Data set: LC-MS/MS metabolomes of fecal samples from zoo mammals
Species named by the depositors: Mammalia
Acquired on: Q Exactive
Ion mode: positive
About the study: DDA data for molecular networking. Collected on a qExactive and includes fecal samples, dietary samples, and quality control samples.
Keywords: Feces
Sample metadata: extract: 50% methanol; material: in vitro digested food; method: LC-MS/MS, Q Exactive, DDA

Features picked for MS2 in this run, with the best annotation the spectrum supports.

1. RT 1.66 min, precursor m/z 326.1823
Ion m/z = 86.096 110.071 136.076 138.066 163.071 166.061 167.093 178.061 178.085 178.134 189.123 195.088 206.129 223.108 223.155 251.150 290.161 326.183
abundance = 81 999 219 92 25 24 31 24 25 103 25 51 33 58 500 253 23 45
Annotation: C14H24N5O4+; most likely C14H23N5O4 as [M+H]+. No structure assigned. Class: Polypeptides. Estimated probability 0.95.
Fragment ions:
86.096 C5H12N+
110.071 C5H8N3+
136.076 C8H10NO+ (loss of C6H14N4O3)
138.066 C6H8N3O+ (loss of C8H16N2O3)
178.134 C10H16N3+ (loss of C4H8N2O4)
195.088 C8H11N4O2+ (loss of C6H13NO2)
223.108 C11H15N2O3+ (loss of C3H9N3O)
223.155 C11H19N4O+ (loss of C3H5NO3)
251.150 C12H19N4O2+ (loss of C2H5NO2)
326.183 C14H24N5O4+ precursor

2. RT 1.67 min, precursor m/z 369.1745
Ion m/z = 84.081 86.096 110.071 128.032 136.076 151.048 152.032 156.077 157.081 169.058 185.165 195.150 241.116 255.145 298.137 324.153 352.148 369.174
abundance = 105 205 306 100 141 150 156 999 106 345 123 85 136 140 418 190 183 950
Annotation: C14H26N4NaO6+; most likely C14H26N4O6 as [M+Na]+. No structure assigned. Class: Polypeptides. Estimated probability 0.96.
Fragment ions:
84.081 C5H10N+
86.096 C5H12N+
110.071 C5H8N3+
128.032 C3H7NNaO3+
136.076 C8H10NO+
151.048 C5H8N2NaO2+
152.032 C5H7NNaO3+
156.077 C6H10N3O2+
169.058 C5H10N2NaO3+
185.165 C10H21N2O+ (loss of C4H5N2NaO5)
195.150 C11H19N2O+ (loss of C3H7N2NaO5)
241.116 C9H18N2NaO4+ (loss of C5H8N2O2)
255.145 C11H19N4O3+ (loss of C3H7NaO3)
298.137 C11H21N3NaO5+ (loss of C3H5NO)
324.153 C13H23N3NaO5+ (loss of CH3NO)
352.148 C14H23N3NaO6+ (loss of NH3)
369.174 C14H26N4NaO6+ precursor

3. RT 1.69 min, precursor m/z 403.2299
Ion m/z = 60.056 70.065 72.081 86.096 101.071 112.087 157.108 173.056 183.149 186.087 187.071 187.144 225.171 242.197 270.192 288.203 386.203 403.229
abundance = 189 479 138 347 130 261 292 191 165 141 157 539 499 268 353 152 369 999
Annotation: C16H31N6O6+; most likely C16H30N6O6 as [M+H]+. No structure assigned. Estimated probability 0.99.
Fragment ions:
70.065 C4H8N+
72.081 C4H10N+
86.096 C5H12N+
101.071 C4H9N2O+
112.087 C5H10N3+
157.108 C6H13N4O+
173.056 C6H9N2O4+
183.149 C10H19N2O+
186.087 C7H12N3O3+
187.071 C7H11N2O4+
187.144 C9H19N2O2+
225.171 C11H21N4O+ (loss of C5H10N2O5)
242.197 C11H24N5O+ (loss of C5H7NO5)
270.192 C12H24N5O2+ (loss of C4H7NO4)
288.203 C12H26N5O3+ (loss of C4H5NO3)
386.203 C16H28N5O6+ (loss of NH3)
403.229 C16H31N6O6+ precursor
Possible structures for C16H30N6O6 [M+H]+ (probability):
0.10 Arg-Ile-Asp, CCC(C)C(NC(=O)C(N)CCCN=C(N)N)C(=O)NC(CC(=O)O)C(=O)O
0.03 Arg-Leu-Asp, CC(C)CC(NC(=O)C(N)CCCN=C(N)N)C(=O)NC(CC(=O)O)C(=O)O
0.87 something else

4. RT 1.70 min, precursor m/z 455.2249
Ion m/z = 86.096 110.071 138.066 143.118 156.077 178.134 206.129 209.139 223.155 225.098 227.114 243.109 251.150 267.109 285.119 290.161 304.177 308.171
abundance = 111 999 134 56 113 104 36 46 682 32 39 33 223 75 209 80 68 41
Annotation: C19H31N6O7+; most likely C19H30N6O7 as [M+H]+. No structure assigned. Class: Polypeptides. Estimated probability 0.98.
Fragment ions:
86.096 C5H12N+
110.071 C5H8N3+
138.066 C6H8N3O+
143.118 C7H15N2O+
156.077 C6H10N3O2+
178.134 C10H16N3+
209.139 C10H17N4O+
223.155 C11H19N4O+
251.150 C12H19N4O2+
267.109 C11H15N4O4+ (loss of C8H16N2O3)
285.119 C11H17N4O5+ (loss of C8H14N2O2)
290.161 C14H20N5O2+ (loss of C5H11NO5)
304.177 C15H22N5O2+ (loss of C4H9NO5)
308.171 C13H26NO7+ (loss of C6H5N5)

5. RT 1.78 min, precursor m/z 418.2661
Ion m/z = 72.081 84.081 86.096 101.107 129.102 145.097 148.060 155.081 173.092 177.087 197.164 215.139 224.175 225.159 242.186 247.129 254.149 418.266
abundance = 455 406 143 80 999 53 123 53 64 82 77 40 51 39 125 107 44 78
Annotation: C18H36N5O6+; most likely C18H35N5O6 as [M+H]+. No structure assigned. Estimated probability 0.96.
Fragment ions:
72.081 C4H10N+
84.081 C5H10N+
86.096 C5H12N+
101.107 C5H13N2+
129.102 C6H13N2O+
145.097 C6H13N2O2+
148.060 C5H10NO4+
155.081 C7H11N2O2+
173.092 C7H13N2O3+
177.087 C6H13N2O4+
197.164 C11H21N2O+
224.175 C12H22N3O+ (loss of C6H14N2O5)
242.186 C12H24N3O2+ (loss of C6H12N2O4)
247.129 C10H19N2O5+ (loss of C8H17N3O)
418.266 C18H36N5O6+ precursor

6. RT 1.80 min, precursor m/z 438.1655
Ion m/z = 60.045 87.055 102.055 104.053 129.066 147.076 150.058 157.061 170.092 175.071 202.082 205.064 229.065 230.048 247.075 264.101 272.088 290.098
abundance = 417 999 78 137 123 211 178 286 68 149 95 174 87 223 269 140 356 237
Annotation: C15H28N5O8S+; most likely C15H27N5O8S as [M+H]+. No structure assigned. Class: Polypeptides. Estimated probability 0.99.
Fragment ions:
60.045 C2H6NO+
87.055 C3H7N2O+
102.055 C4H8NO2+
104.053 C4H10NS+
129.066 C5H9N2O2+
147.076 C5H11N2O3+
150.058 C5H12NO2S+
157.061 C6H9N2O3+
170.092 C7H12N3O2+
175.071 C6H11N2O4+
202.082 C7H12N3O4+
229.065 C9H13N2O3S+
230.048 C9H12NO4S+
247.075 C9H15N2O4S+ (loss of C6H13N3O4)
264.101 C9H18N3O4S+ (loss of C6H10N2O4)
272.088 C10H14N3O6+ (loss of C5H14N2O2S)
290.098 C10H16N3O7+ (loss of C5H12N2OS)
Possible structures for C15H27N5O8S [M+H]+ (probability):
0.20 CSCCC(NC(=O)C(CC(N)=O)NC(=O)C(CO)NC(=O)C(N)CO)C(=O)O (in silico)
0.80 something else

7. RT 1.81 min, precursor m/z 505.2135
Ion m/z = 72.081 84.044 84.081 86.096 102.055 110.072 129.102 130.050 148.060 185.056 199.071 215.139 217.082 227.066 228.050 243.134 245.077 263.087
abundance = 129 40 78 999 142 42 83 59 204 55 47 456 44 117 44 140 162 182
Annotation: The ion is C20H33N4O11+. Estimated probability 1.00.
Fragment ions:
72.081 C4H10N+
84.081 C5H10N+
86.096 C5H12N+
102.055 C4H8NO2+
110.072 C5H8N3+
129.102 C6H13N2O+
130.050 C5H8NO3+
148.060 C5H10NO4+
185.056 C7H9N2O4+
199.071 C8H11N2O4+
215.139 C10H19N2O3+
217.082 C8H13N2O5+
227.066 C9H11N2O5+
228.050 C9H10NO6+
243.134 C11H19N2O4+
245.077 C9H13N2O6+
263.087 C9H15N2O7+

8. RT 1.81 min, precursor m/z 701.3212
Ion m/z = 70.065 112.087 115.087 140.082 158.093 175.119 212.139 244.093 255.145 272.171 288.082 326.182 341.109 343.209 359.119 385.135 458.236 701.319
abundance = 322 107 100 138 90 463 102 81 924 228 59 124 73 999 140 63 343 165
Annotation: C27H45N10O12+; most likely C27H44N10O12 as [M+H]+. No structure assigned. Estimated probability 0.91.
Fragment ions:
70.065 C4H8N+
112.087 C5H10N3+
115.087 C5H11N2O+
140.082 C6H10N3O+
158.093 C6H12N3O2+
175.119 C6H15N4O2+
212.139 C10H18N3O2+
244.093 C9H14N3O5+
255.145 C11H19N4O3+
272.171 C11H22N5O3+
288.082 C10H14N3O7+
326.182 C14H24N5O4+
341.109 C13H17N4O7+
343.209 C14H27N6O4+
385.135 C15H21N4O8+
701.319 C27H45N10O12+ precursor
Possible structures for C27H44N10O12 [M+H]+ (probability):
0.18 CC(N)C(=O)NCC(=O)NC(CC(=O)O)C(=O)NC(CC(=O)O)C(=O)NC(C)C(=O)N1CCCC1C(=O)NC(CCCN=C(N)N)C(=O)O
0.82 something else

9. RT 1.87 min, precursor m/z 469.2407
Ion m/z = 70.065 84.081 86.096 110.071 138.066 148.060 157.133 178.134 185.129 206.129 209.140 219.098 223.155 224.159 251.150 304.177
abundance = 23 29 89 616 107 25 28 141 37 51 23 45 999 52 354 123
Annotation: C20H33N6O7+; most likely C20H32N6O7 as [M+H]+. No structure assigned. Class: Polypeptides. Estimated probability 0.97.
Fragment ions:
86.096 C5H12N+
110.071 C5H8N3+
138.066 C6H8N3O+
178.134 C10H16N3+
206.129 C11H16N3O+
219.098 C8H15N2O5+
223.155 C11H19N4O+
251.150 C12H19N4O2+
304.177 C15H22N5O2+ (loss of C5H11NO5)
Possible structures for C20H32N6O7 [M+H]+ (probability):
0.08 CC(C)CC(N)C(=O)NC(Cc1cnc[nH]1)C(=O)NC(C)C(=O)NC(CCC(=O)O)C(=O)O (in silico)
0.04 CCC(C)C(N)C(=O)NC(Cc1cnc[nH]1)C(=O)NC(C)C(=O)NC(CCC(=O)O)C(=O)O (in silico)
0.03 CCC(C)C(NC(=O)C(N)Cc1cnc[nH]1)C(=O)NC(C)C(=O)NC(CCC(=O)O)C(=O)O (in silico)
0.85 something else

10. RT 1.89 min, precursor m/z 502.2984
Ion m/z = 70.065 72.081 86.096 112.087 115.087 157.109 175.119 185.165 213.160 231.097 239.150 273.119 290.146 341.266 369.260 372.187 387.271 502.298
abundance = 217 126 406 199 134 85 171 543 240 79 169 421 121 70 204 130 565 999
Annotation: C21H40N7O7+; most likely C21H39N7O7 as [M+H]+. No structure assigned. Estimated probability 1.00.
Fragment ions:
70.065 C4H8N+
72.081 C4H10N+
86.096 C5H12N+
112.087 C5H10N3+
115.087 C5H11N2O+
157.109 C6H13N4O+
175.119 C6H15N4O2+
185.165 C10H21N2O+
213.160 C11H21N2O2+
231.097 C9H15N2O5+
273.119 C10H17N4O5+
290.146 C10H20N5O5+
341.266 C16H33N6O2+ (loss of C5H7NO5)
372.187 C15H26N5O6+ (loss of C6H14N2O)
387.271 C17H35N6O4+ (loss of C4H5NO3)
502.298 C21H40N7O7+ precursor
Possible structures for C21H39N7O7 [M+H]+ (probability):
0.15 CCC(C)C(N)C(=O)NC(C(=O)NC(CCCNC(=N)N)C(=O)NC(CC(=O)O)C(=O)O)C(C)C (in silico)
0.85 something else

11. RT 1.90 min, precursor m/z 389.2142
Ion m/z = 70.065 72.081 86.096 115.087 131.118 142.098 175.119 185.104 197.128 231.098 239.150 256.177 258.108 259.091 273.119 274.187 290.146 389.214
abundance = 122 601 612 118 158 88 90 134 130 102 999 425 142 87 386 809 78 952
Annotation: C15H29N6O6+; most likely C15H28N6O6 as [M+H]+. No structure assigned. Class: Polypeptides. Estimated probability 1.00.
Fragment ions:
70.065 C4H8N+
72.081 C4H10N+
86.096 C5H12N+
115.087 C5H11N2O+
131.118 C6H15N2O+
142.098 C6H12N3O+
175.119 C6H15N4O2+
185.104 C7H13N4O2+
197.128 C10H17N2O2+ (loss of C5H12N4O4)
231.098 C9H15N2O5+ (loss of C6H14N4O)
239.150 C11H19N4O2+ (loss of C4H10N2O4)
256.177 C11H22N5O2+ (loss of C4H7NO4)
258.108 C10H16N3O5+ (loss of C5H13N3O)
273.119 C10H17N4O5+ (loss of C5H12N2O)
274.187 C11H24N5O3+ (loss of C4H5NO3)
290.146 C10H20N5O5+ (loss of C5H9NO)
389.214 C15H29N6O6+ precursor
Possible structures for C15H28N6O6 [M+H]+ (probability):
0.48 Val-Arg-Asp, CC(C)C(N)C(=O)NC(CCCN=C(N)N)C(=O)NC(CC(=O)O)C(=O)O
0.52 something else

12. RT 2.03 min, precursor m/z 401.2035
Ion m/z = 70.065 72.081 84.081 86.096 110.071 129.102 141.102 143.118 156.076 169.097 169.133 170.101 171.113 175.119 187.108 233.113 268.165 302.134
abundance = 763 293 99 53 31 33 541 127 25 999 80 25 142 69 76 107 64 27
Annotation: C17H29N4O7+; most likely C17H28N4O7 as [M+H]+. No structure assigned. Estimated probability 0.99.
Fragment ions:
70.065 C4H8N+
72.081 C4H10N+
84.081 C5H10N+
86.096 C5H12N+
141.102 C7H13N2O+
143.118 C7H15N2O+
169.097 C8H13N2O2+
169.133 C9H17N2O+
171.113 C8H15N2O2+
175.119 C6H15N4O2+
187.108 C8H15N2O3+
233.113 C9H17N2O5+ (loss of C8H12N2O2)
268.165 C13H22N3O3+ (loss of C4H7NO4)
Possible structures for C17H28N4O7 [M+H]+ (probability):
0.22 CC(NC(=O)C1CCCN1)C(=O)NC(C(=O)NC(CC(=O)O)C(=O)O)C(C)C (in silico)
0.78 something else

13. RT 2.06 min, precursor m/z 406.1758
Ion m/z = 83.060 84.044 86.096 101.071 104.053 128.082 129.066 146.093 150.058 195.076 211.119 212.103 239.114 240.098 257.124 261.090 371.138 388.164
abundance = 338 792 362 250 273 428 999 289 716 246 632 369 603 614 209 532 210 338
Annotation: C15H28N5O6S+; most likely C15H27N5O6S as [M+H]+. No structure assigned. Estimated probability 1.00.
Fragment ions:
83.060 C4H7N2+
84.044 C4H6NO+
86.096 C5H12N+
101.071 C4H9N2O+
104.053 C4H10NS+
128.082 C5H10N3O+
129.066 C5H9N2O2+
146.093 C5H12N3O2+
150.058 C5H12NO2S+
195.076 C9H11N2O3+
211.119 C9H15N4O2+ (loss of C6H13NO4S)
212.103 C9H14N3O3+ (loss of C6H14N2O3S)
239.114 C10H15N4O3+ (loss of C5H13NO3S)
240.098 C10H14N3O4+ (loss of C5H14N2O2S)
257.124 C10H17N4O4+ (loss of C5H11NO2S)
261.090 C10H17N2O4S+ (loss of C5H11N3O2)
371.138 C15H23N4O5S+ (loss of H2O + NH3)
388.164 C15H26N5O5S+ (loss of H2O)
Possible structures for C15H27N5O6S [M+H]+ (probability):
0.48 Gln-Gln-Met, CSCCC(NC(=O)C(CCC(N)=O)NC(=O)C(N)CCC(N)=O)C(=O)O
0.52 something else

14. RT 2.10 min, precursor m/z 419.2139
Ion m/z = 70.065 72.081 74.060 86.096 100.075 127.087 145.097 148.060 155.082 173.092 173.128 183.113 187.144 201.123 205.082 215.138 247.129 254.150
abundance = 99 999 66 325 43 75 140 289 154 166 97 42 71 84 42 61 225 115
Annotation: C17H31N4O8+; most likely C17H30N4O8 as [M+H]+. No structure assigned. Estimated probability 1.00.
Fragment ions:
70.065 C4H8N+
72.081 C4H10N+
74.060 C3H8NO+
86.096 C5H12N+
100.075 C5H10NO+
127.087 C6H11N2O+
145.097 C6H13N2O2+
148.060 C5H10NO4+
155.082 C7H11N2O2+
173.092 C7H13N2O3+
173.128 C8H17N2O2+
183.113 C9H15N2O2+
187.144 C9H19N2O2+
201.123 C9H17N2O3+
205.082 C7H13N2O5+
215.138 C10H19N2O3+
247.129 C10H19N2O5+ (loss of C7H12N2O3)
254.150 C12H20N3O3+ (loss of C5H11NO5)

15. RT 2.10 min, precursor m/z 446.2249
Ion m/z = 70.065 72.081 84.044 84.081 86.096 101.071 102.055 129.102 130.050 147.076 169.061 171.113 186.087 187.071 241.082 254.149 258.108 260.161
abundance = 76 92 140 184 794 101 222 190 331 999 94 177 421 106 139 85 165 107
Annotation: C18H32N5O8+; most likely C18H31N5O8 as [M+H]+. No structure assigned. Estimated probability 0.97.
Fragment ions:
70.065 C4H8N+
72.081 C4H10N+
84.044 C4H6NO+
84.081 C5H10N+
86.096 C5H12N+
101.071 C4H9N2O+
102.055 C4H8NO2+
129.102 C6H13N2O+
130.050 C5H8NO3+
147.076 C5H11N2O3+
169.061 C7H9N2O3+
171.113 C8H15N2O2+
186.087 C7H12N3O3+
187.071 C7H11N2O4+
241.082 C10H13N2O5+
254.149 C12H20N3O3+ (loss of C6H12N2O5)
258.108 C10H16N3O5+ (loss of C8H16N2O3)
260.161 C11H22N3O4+ (loss of C7H10N2O4)

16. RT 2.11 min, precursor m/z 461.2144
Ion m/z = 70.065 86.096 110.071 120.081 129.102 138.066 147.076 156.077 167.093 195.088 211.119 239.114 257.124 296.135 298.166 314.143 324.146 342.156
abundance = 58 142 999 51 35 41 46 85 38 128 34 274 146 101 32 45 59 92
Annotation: C21H29N6O6+; most likely C21H28N6O6 as [M+H]+. No structure assigned. Class: Polypeptides. Estimated probability 0.99.
Fragment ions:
70.065 C4H8N+
86.096 C5H12N+
110.071 C5H8N3+
120.081 C8H10N+
138.066 C6H8N3O+
147.076 C5H11N2O3+
156.077 C6H10N3O2+
195.088 C8H11N4O2+
239.114 C10H15N4O3+
257.124 C10H17N4O4+
296.135 C12H18N5O4+ (loss of C9H11NO2)
324.146 C17H18N5O2+ (loss of C4H11NO4)
342.156 C17H20N5O3+ (loss of C4H9NO3)
Possible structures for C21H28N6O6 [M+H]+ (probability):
0.20 CC(O)C(NC(=O)C(Cc1cnc[nH]1)NC(=O)CNC(=O)C(N)Cc1ccccc1)C(=O)O (in silico)
0.04 CC(O)C(NC(=O)C(Cc1cnc[nH]1)NC(=O)C(Cc1ccccc1)NC(=O)CN)C(=O)O (in silico)
0.76 something else

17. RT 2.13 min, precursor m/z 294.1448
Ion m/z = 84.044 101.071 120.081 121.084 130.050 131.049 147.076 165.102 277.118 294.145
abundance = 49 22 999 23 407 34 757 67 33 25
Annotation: [M+H]+ of C14H19N3O4. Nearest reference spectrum Phe-Gln, NC(=O)CCC(NC(=O)C(N)Cc1ccccc1)C(=O)O; the fit is partial, so an isomer is as likely. Class: Carboxylic acids and derivatives.
Fragment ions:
84.044 C4H6NO+
101.071 C4H9N2O+ (loss of C10H11NO3)
120.081 C8H10N+ (loss of C6H10N2O4)
130.050 C5H8NO3+ (loss of C9H12N2O)
131.049 C9H7O+ (loss of C5H13N3O3)
147.076 C5H11N2O3+ (loss of C9H9NO)
165.102 C9H13N2O+ (loss of C5H7NO3)
277.118 C14H17N2O4+ (loss of NH3)
294.145 C14H20N3O4+ precursor

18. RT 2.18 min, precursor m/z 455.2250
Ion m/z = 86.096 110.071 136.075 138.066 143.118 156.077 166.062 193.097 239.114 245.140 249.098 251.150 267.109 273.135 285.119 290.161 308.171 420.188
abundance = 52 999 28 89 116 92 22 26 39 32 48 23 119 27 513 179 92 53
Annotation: C19H31N6O7+; most likely C19H30N6O7 as [M+H]+. No structure assigned. Estimated probability 0.99.
Fragment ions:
86.096 C5H12N+
110.071 C5H8N3+
138.066 C6H8N3O+
143.118 C7H15N2O+
156.077 C6H10N3O2+
249.098 C11H13N4O3+
267.109 C11H15N4O4+ (loss of C8H16N2O3)
285.119 C11H17N4O5+ (loss of C8H14N2O2)
290.161 C14H20N5O2+ (loss of C5H11NO5)
420.188 C19H26N5O6+ (loss of H2O + NH3)

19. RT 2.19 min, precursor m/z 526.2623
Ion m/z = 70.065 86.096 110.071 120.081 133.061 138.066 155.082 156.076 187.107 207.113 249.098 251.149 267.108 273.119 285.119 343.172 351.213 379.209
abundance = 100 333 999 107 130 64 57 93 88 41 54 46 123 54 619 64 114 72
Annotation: C22H36N7O8+; most likely C22H35N7O8 as [M+H]+. No structure assigned. Class: Polypeptides. Estimated probability 0.97.
Fragment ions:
70.065 C4H8N+
86.096 C5H12N+
110.071 C5H8N3+
120.081 C8H10N+
133.061 C4H9N2O3+
138.066 C6H8N3O+
155.082 C7H11N2O2+
156.076 C6H10N3O2+
187.107 C8H15N2O3+
207.113 C11H15N2O2+
249.098 C11H13N4O3+
251.149 C11H23O6+
267.108 C11H15N4O4+
273.119 C10H17N4O5+
285.119 C11H17N4O5+
343.172 C13H23N6O5+ (loss of C9H13NO3)
379.209 C17H27N6O4+ (loss of C5H9NO4)

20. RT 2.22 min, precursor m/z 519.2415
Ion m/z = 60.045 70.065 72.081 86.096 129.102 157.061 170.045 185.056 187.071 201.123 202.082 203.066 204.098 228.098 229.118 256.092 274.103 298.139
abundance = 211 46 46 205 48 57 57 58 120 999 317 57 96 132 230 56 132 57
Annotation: C20H35N6O10+; most likely C20H34N6O10 as [M+H]+. No structure assigned. Estimated probability 0.99.
Fragment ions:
60.045 C2H6NO+
70.065 C4H8N+
72.081 C4H10N+
86.096 C5H12N+
129.102 C6H13N2O+
157.061 C6H9N2O3+
170.045 C7H8NO4+
185.056 C7H9N2O4+
187.071 C7H11N2O4+
201.123 C9H17N2O3+
202.082 C7H12N3O4+
203.066 C7H11N2O5+
204.098 C7H14N3O4+
228.098 C9H14N3O4+
229.118 C10H17N2O4+
256.092 C10H14N3O5+
274.103 C10H16N3O6+
298.139 C13H20N3O5+
